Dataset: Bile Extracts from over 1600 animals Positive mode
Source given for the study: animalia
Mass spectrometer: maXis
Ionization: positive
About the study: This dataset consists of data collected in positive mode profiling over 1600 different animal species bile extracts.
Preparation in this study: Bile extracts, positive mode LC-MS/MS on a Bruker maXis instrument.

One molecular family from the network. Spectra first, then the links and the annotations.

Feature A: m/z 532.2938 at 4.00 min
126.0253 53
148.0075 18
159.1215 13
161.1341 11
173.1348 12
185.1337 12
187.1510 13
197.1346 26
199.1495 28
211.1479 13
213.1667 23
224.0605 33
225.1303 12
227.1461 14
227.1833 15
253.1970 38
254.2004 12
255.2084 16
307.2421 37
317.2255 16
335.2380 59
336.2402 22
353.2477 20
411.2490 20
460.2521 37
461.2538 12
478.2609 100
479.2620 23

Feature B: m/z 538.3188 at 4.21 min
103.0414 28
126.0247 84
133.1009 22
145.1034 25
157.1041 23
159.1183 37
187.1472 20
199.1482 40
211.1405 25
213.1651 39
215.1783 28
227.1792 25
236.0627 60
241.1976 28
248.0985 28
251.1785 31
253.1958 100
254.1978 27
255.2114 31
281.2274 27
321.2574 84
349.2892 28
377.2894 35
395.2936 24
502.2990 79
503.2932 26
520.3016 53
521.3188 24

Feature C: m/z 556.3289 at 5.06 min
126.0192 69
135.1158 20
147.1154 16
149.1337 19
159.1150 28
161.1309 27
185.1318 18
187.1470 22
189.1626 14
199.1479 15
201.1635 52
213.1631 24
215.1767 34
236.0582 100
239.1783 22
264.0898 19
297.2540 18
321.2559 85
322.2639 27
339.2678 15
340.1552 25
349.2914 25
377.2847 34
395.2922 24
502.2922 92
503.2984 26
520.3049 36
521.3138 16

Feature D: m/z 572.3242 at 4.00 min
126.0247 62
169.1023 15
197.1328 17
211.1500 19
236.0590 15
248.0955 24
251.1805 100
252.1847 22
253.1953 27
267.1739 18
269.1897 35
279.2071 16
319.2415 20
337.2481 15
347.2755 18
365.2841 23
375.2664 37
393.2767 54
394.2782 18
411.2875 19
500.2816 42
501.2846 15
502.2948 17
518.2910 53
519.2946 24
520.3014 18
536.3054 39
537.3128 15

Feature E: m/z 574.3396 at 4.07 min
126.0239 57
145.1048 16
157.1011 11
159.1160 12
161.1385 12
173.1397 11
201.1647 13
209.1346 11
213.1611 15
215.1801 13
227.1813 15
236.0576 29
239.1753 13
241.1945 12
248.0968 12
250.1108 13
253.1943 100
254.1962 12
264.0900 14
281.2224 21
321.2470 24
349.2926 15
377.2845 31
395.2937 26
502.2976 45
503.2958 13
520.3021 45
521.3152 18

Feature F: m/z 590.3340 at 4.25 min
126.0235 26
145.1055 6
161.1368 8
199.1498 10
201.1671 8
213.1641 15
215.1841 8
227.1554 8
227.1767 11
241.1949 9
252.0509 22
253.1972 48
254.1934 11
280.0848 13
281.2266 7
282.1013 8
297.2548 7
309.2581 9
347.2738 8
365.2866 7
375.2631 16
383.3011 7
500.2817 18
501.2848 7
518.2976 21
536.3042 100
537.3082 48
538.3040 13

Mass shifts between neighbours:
E vs B: delta m/z 36.0208, +H4O2
E vs D: delta m/z 2.0154, +H2
E vs A: delta m/z 42.0458, +C3H6
F vs E: delta m/z 15.9944, +O
C vs B: delta m/z 18.0100, +H2O

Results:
E: CC(CCC(O)C(C)C(=O)NCCS(=O)(=O)O)C1CCC2C3C(O)CC4CC(O)CCC4(C)C3CC(O)C12C or a close isomer (C29H51NO8S, [M+H]+). Class: Steroids and steroid derivatives. Confidence 0.94.
B: Ion formula C29H48NO6S+; adduct and structure open. Class: Steroids and steroid derivatives.
D: Ion formula C29H50NO8S+; adduct and structure open. Class: Steroids and steroid derivatives.
A: Ion C26H46NO8S+, likely [M+H]+ of C26H45NO8S; structure open. Class: Steroids and steroid derivatives.
F: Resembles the [M+H]+ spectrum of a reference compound (CC(CCC(O)C(C)C(=O)NCCS(=O)(=O)O)C1CCC2C3C(O)CC4CC(O)CCC4(C)C3CC(O)C12C, m/z 574.3408); the precursor differs by +O. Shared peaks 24, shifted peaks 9. That gives C29H51NO9S ([M+H]+). The scaffold is a hypothesis.
C: Ion formula C29H50NO7S+; adduct and structure open. Class: Steroids and steroid derivatives.
